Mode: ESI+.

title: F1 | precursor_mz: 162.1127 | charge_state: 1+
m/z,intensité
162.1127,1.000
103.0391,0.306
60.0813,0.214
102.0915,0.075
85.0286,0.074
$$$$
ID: Ion formula C7H16NO3+; adduct and structure open. Elutes at 16 s.
Fragment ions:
60.0813 C3H10N+
85.0286 C4H5O2+
102.0915 C5H12NO+
103.0391 C4H7O3+
162.1127 C7H16NO3+ (precursor)

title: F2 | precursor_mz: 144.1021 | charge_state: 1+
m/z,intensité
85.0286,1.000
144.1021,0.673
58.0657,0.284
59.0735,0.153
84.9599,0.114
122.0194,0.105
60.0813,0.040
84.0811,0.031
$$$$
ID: Ion formula C7H14NO2+; adduct and structure open. Class: Fatty Acyls. Elutes at 17 s.
Fragment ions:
58.0657 C3H8N+
60.0813 C3H10N+
85.0286 C4H5O2+
144.1021 C7H14NO2+ (precursor)
Structure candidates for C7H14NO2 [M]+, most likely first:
4-(trimethylammonio)but-2-enoate, C[N+](C)(C)CC=CC(=O)O 49%
other 51%

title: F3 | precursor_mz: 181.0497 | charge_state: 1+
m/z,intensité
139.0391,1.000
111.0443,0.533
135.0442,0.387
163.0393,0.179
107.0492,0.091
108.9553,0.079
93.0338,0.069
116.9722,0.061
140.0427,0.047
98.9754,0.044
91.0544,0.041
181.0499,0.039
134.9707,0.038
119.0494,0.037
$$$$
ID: Ion formula C9H9O4+; adduct and structure open. Elutes at 17 s.
Fragment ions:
91.0544 C7H7+
93.0338 C6H5O+
107.0492 C7H7O+
111.0443 C6H7O2+
135.0442 C8H7O2+
139.0391 C7H7O3+
163.0393 C9H7O3+
181.0499 C9H9O4+ (precursor)

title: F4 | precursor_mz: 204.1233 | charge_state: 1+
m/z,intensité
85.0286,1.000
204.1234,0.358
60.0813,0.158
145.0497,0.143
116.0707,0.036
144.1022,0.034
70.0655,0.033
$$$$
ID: Ion formula C9H18NO4+; adduct and structure open. Class: Carboxylic acids and derivatives. Elutes at 18 s.
Fragment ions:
60.0813 C3H10N+
85.0286 C4H5O2+
145.0497 C6H9O4+
204.1234 C9H18NO4+ (precursor)

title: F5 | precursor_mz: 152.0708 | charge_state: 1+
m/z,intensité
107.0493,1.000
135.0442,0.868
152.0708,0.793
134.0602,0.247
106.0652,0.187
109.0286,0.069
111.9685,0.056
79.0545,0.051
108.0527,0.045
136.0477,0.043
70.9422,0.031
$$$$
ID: Ion formula C8H10NO2+; adduct and structure open. Class: Phenols. Elutes at 19 s.
Fragment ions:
79.0545 C6H7+
106.0652 C7H8N+
107.0493 C7H7O+
109.0286 C6H5O2+
134.0602 C8H8NO+
135.0442 C8H7O2+
152.0708 C8H10NO2+ (precursor)

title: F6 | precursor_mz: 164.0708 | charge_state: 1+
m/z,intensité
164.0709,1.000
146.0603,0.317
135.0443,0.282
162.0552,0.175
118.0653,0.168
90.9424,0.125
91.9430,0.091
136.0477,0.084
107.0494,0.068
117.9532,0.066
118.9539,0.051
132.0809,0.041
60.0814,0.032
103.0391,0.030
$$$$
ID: C9H10NO2+; most likely C9H9NO2 as [M+H]+. No structure assigned. Elutes at 19 s.
Fragment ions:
107.0494 C7H7O+
118.0653 C8H8N+
135.0443 C8H7O2+
146.0603 C9H8NO+
164.0709 C9H10NO2+ (precursor)

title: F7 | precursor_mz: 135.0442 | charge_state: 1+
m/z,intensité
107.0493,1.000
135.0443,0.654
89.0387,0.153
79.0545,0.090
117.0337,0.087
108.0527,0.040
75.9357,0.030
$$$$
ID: Ion formula C8H7O2+; adduct and structure open. Possibly an in-source product of F3. Elutes at 19 s.
Fragment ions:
79.0545 C6H7+
89.0387 C7H5+
107.0493 C7H7O+
117.0337 C8H5O+
135.0443 C8H7O2+ (precursor)

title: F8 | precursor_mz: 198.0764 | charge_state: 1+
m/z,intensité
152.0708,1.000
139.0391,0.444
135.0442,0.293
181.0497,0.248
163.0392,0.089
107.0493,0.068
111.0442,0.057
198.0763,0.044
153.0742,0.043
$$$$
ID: C9H12NO4+; most likely C9H11NO4 as [M+H]+. No structure assigned. Class: Carboxylic acids and derivatives. Elutes at 20 s.
Fragment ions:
107.0493 C7H7O+
111.0442 C6H7O2+
135.0442 C8H7O2+
139.0391 C7H7O3+
152.0708 C8H10NO2+
163.0392 C9H7O3+
181.0497 C9H9O4+
198.0763 C9H12NO4+ (precursor)
Structure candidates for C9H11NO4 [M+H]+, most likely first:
dopa, NC(Cc1ccc(O)c(O)c1)C(=O)O 44%
other 56%

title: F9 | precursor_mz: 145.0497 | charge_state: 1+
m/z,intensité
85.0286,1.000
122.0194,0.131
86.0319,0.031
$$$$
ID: Ion formula C6H9O4+; adduct and structure open. Elutes at 20 s.
Fragment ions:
85.0286 C4H5O2+

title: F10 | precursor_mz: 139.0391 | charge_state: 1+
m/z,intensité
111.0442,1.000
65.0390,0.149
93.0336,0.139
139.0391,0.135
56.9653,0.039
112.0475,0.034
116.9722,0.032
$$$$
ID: Ion formula C7H7O3+; adduct and structure open. Co-elutes with F8, which gives this ion as a fragment: possibly formed in the source. Elutes at 20 s.
Fragment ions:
65.0390 C5H5+
93.0336 C6H5O+
111.0442 C6H7O2+
139.0391 C7H7O3+ (precursor)

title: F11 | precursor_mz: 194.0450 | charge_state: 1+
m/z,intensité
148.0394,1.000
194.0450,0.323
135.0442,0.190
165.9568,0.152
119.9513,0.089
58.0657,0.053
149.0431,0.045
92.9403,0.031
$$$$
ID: C9H8NO4+; most likely C9H7NO4 as [M+H]+. No structure assigned. Elutes at 22 s.
Fragment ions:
135.0442 C8H7O2+
148.0394 C8H6NO2+
194.0450 C9H8NO4+ (precursor)
Structure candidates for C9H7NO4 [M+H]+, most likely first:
Dopachrome, O=C1C=C2CC(C(=O)O)NC2=CC1=O 39%
other 61%

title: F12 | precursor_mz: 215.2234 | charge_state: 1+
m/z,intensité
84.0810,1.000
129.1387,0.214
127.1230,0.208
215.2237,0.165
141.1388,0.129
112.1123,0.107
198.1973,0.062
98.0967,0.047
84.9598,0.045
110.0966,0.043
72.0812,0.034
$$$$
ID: C11H27N4+; most likely C11H26N4 as [M+H]+. No structure assigned. Class: Organonitrogen compounds. Elutes at 22 s.
Fragment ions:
84.0810 C5H10N+
98.0967 C6H12N+
110.0966 C7H12N+
112.1123 C7H14N+
127.1230 C7H15N2+
129.1387 C7H17N2+
141.1388 C8H17N2+
198.1973 C11H24N3+
215.2237 C11H27N4+ (precursor)
Structure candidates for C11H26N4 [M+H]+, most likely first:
C=NCCCNCCCCNCCCN 23%
1,4,8,12-tetrazacyclopentadecane, C1CNCCCNCCNCCCNC1 6%
1,4,7,11-tetrazacyclopentadecane, C1CCNCCNCCNCCCNC1 4%
other 67%

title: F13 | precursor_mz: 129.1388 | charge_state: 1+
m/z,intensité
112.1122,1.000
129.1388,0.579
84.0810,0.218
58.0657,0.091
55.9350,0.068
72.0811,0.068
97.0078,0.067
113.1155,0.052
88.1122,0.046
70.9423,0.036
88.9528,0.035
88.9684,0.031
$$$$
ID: Ion formula C7H17N2+; adduct and structure open. Possibly formed in the source. Elutes at 30 s.
Fragment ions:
58.0657 C3H8N+
72.0811 C4H10N+
84.0810 C5H10N+
88.1122 C5H14N+
112.1122 C7H14N+
129.1388 C7H17N2+ (precursor)

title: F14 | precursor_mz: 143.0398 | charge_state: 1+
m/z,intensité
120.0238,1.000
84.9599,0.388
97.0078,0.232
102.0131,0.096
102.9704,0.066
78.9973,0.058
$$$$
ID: No confident match or formula. Elutes at 35 s.

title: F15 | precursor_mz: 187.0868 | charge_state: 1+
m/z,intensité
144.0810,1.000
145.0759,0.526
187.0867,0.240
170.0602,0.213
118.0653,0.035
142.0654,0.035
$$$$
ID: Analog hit: Indolelactic acid | O=C(O)C(O)Cc1c[nH]c2ccccc12 | [M+H-H2O]+ | delta -0.9840 | +HN -O. That gives C11H11N2O+. The formula is firmer than the structure. Elutes at 42 s.
Fragment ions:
118.0653 C8H8N+
142.0654 C10H8N+
144.0810 C10H10N+
145.0759 C9H9N2+
170.0602 C11H8NO+
187.0867 C11H11N2O+ (precursor)

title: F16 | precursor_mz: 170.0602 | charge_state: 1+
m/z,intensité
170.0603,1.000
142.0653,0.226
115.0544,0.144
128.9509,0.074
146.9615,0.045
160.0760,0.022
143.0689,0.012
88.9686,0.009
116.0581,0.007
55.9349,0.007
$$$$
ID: Ion formula C11H8NO+; adduct and structure open. Possibly formed in the source. Elutes at 43 s.
Fragment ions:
115.0544 C9H7+
142.0653 C10H8N+
170.0603 C11H8NO+ (precursor)

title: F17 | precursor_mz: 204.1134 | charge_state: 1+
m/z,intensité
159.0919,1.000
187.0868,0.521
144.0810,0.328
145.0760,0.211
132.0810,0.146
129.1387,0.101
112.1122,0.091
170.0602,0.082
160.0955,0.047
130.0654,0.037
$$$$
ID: [M+H]+, C11H13N3O, NC(=O)C(N)Cc1c[nH]c2ccccc12, tryptophanamide [level 2]. Class: Indoles and derivatives. Elutes at 43 s.
Fragment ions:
130.0654 C9H8N+ indolylmethyl (quinolinium)
132.0810 C9H10N+
144.0810 C10H10N+
145.0760 C9H9N2+
159.0919 C10H11N2+ tryptophan immonium
187.0868 C11H11N2O+

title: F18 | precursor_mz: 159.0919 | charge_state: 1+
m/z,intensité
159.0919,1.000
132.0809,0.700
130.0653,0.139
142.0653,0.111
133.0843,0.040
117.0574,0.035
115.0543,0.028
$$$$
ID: Ion formula C10H11N2+; adduct and structure open. Possibly formed in the source. Elutes at 43 s.
Fragment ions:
130.0653 C9H8N+
132.0809 C9H10N+
142.0653 C10H8N+
159.0919 C10H11N2+ (precursor)

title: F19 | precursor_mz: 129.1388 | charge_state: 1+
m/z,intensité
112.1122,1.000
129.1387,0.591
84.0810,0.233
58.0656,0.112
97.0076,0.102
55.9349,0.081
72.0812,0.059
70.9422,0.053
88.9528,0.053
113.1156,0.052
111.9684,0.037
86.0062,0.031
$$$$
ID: Ion formula C7H17N2+; adduct and structure open. Possibly formed in the source. Elutes at 60 s.
Fragment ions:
58.0656 C3H8N+
72.0812 C4H10N+
84.0810 C5H10N+
112.1122 C7H14N+
129.1387 C7H17N2+ (precursor)

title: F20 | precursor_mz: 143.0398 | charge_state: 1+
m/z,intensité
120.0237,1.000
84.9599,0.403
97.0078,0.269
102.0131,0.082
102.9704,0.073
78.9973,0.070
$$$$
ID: Unknown. Elutes at 66 s.

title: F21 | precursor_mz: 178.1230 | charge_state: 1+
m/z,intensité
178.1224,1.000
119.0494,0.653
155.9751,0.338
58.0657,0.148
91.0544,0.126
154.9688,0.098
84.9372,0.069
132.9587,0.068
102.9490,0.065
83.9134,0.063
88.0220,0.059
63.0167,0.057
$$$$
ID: Ion formula C11H16NO+; adduct and structure open. Elutes at 127 s.
Fragment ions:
58.0657 C3H8N+
91.0544 C7H7+
119.0494 C8H7O+
178.1224 C11H16NO+ (precursor)
Structure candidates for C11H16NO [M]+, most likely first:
trimethyl(phenacyl)azanium, C[N+](C)(C)CC(=O)c1ccccc1 23%
(3-formylphenyl)methyl-trimethylazanium, C[N+](C)(C)Cc1cccc(C=O)c1 18%
(2-formylphenyl)methyl-trimethylazanium, C[N+](C)(C)Cc1ccccc1C=O 17%
(4-formylphenyl)methyl-trimethylazanium, C[N+](C)(C)Cc1ccc(C=O)cc1 4%
other 38%

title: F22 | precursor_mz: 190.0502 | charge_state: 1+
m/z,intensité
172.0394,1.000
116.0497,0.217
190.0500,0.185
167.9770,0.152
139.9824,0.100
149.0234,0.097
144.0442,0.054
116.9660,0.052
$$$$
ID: C10H8NO3+; most likely C10H7NO3 as [M+H]+. No structure assigned. Elutes at 154 s.
Fragment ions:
116.0497 C8H6N+
144.0442 C9H6NO+
149.0234 C8H5O3+
172.0394 C10H6NO2+
190.0500 C10H8NO3+ (precursor)

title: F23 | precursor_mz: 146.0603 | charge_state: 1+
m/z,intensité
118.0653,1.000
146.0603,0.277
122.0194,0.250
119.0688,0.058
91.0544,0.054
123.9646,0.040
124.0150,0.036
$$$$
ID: Ion formula C9H8NO+; adduct and structure open. Class: Indoles and derivatives. Elutes at 177 s.
Fragment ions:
91.0544 C7H7+
118.0653 C8H8N+
146.0603 C9H8NO+ (precursor)

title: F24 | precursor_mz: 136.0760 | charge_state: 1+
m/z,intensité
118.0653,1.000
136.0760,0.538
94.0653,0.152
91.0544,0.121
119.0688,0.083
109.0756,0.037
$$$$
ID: Ion formula C8H10NO+; adduct and structure open. Elutes at 184 s.
Fragment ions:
91.0544 C7H7+
94.0653 C6H8N+
118.0653 C8H8N+
136.0760 C8H10NO+ (precursor)

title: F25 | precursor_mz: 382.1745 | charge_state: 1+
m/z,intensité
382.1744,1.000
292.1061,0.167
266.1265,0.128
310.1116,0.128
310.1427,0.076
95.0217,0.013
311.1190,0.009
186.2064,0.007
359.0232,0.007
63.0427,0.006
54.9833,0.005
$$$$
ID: C19H25N3NaO4+; most likely C19H25N3O4 as [M+Na]+. No structure assigned. Elutes at 194 s.
Fragment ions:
95.0217 C2H4N2NaO+
266.1265 C14H17N3NaO+
292.1061 C15H15N3NaO2+
310.1427 C17H21NNaO3+
382.1744 C19H25N3NaO4+ (precursor)

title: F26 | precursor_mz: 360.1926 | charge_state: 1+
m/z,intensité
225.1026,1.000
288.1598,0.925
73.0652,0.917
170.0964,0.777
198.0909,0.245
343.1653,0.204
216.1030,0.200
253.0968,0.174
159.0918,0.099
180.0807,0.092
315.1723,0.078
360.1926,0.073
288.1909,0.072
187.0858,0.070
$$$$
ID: Tentative composition C19H26N3O4+. Elutes at 194 s.
Fragment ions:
73.0652 C4H9O+
159.0918 C10H11N2+
170.0964 C12H12N+
180.0807 C13H10N+
198.0909 C13H12NO+
216.1030 C13H14NO2+
225.1026 C14H13N2O+
288.1598 C17H22NO3+
343.1653 C19H23N2O4+
360.1926 C19H26N3O4+ (precursor)

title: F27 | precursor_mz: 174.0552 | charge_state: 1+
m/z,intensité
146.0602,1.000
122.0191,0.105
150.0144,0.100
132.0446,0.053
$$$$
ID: Ion formula C10H8NO2+; adduct and structure open. Elutes at 220 s.
Fragment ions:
132.0446 C8H6NO+
146.0602 C9H8NO+
Structure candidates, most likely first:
(2-oxo-2,3-dihydro-1H-indol-3-yl)acetic acid, O=C(O)CC1C(O)=Nc2ccccc21 as [M+H-H2O]+ 26%
N-Phenylmaleimide, O=C1C=CC(=O)N1c1ccccc1 as [M+H]+ 4%
other 70%

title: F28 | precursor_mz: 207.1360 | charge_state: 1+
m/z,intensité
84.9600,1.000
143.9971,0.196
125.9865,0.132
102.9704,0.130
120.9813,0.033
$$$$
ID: No annotation. Elutes at 253 s.

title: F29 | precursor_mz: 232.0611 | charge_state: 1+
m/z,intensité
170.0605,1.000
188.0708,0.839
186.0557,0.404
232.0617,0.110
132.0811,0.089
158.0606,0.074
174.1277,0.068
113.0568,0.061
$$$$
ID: Ion formula C12H10NO4+; adduct and structure open. Elutes at 260 s.
Fragment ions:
132.0811 C9H10N+
158.0606 C10H8NO+
170.0605 C11H8NO+
186.0557 C11H8NO2+
188.0708 C11H10NO2+
232.0617 C12H10NO4+ (precursor)

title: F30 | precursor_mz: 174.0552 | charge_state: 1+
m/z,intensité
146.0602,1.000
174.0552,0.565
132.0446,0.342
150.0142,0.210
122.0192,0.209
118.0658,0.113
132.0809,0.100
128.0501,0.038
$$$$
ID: Ion formula C10H8NO2+; adduct and structure open. Elutes at 269 s.
Fragment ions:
118.0658 C8H8N+
132.0446 C8H6NO+
146.0602 C9H8NO+
174.0552 C10H8NO2+ (precursor)
Structure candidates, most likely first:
(2-oxo-2,3-dihydro-1H-indol-3-yl)acetic acid, O=C(O)CC1C(O)=Nc2ccccc21 as [M+H-H2O]+ 26%
N-Phenylmaleimide, O=C1C=CC(=O)N1c1ccccc1 as [M+H]+ 4%
other 70%

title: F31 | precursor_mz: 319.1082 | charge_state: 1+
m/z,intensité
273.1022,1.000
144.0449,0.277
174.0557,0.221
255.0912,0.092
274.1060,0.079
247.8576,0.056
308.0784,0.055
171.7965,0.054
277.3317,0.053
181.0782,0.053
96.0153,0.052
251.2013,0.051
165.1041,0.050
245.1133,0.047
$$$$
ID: C19H15N2O3+; most likely C19H14N2O3 as [M+H]+. No structure assigned. Elutes at 270 s.
Fragment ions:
144.0449 C9H6NO+
174.0557 C10H8NO2+
255.0912 C18H11N2+
273.1022 C18H13N2O+

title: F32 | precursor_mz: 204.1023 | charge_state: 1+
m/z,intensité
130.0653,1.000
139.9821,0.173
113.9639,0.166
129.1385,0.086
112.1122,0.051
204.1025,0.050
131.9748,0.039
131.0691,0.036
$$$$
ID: C12H14NO2+; most likely C12H13NO2 as [M+H]+. No structure assigned. Class: Indoles and derivatives. Elutes at 285 s.
Fragment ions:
130.0653 C9H8N+
204.1025 C12H14NO2+ (precursor)
Structure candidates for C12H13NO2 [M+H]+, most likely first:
Ethyl 3-indoleacetate, CCOC(=O)Cc1c[nH]c2ccccc12 43%
other 57%

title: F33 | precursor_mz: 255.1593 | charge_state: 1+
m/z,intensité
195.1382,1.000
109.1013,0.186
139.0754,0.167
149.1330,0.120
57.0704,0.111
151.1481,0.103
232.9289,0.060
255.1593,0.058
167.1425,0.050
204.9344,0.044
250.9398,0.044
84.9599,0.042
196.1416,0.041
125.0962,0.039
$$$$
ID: C14H23O4+; most likely C14H22O4 as [M+H]+. No structure assigned. Elutes at 286 s.
Fragment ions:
57.0704 C4H9+
109.1013 C8H13+
139.0754 C8H11O2+
149.1330 C11H17+
151.1481 C11H19+
167.1425 C11H19O+
195.1382 C12H19O2+
255.1593 C14H23O4+ (precursor)

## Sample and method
MS platform: Q Exactive
Preparation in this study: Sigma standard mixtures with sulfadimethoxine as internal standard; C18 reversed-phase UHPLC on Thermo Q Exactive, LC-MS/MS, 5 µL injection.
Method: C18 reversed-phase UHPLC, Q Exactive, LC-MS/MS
Run type: standard
Material: Sigma chemical standard mixture
Project: ONR - Primary - Standards
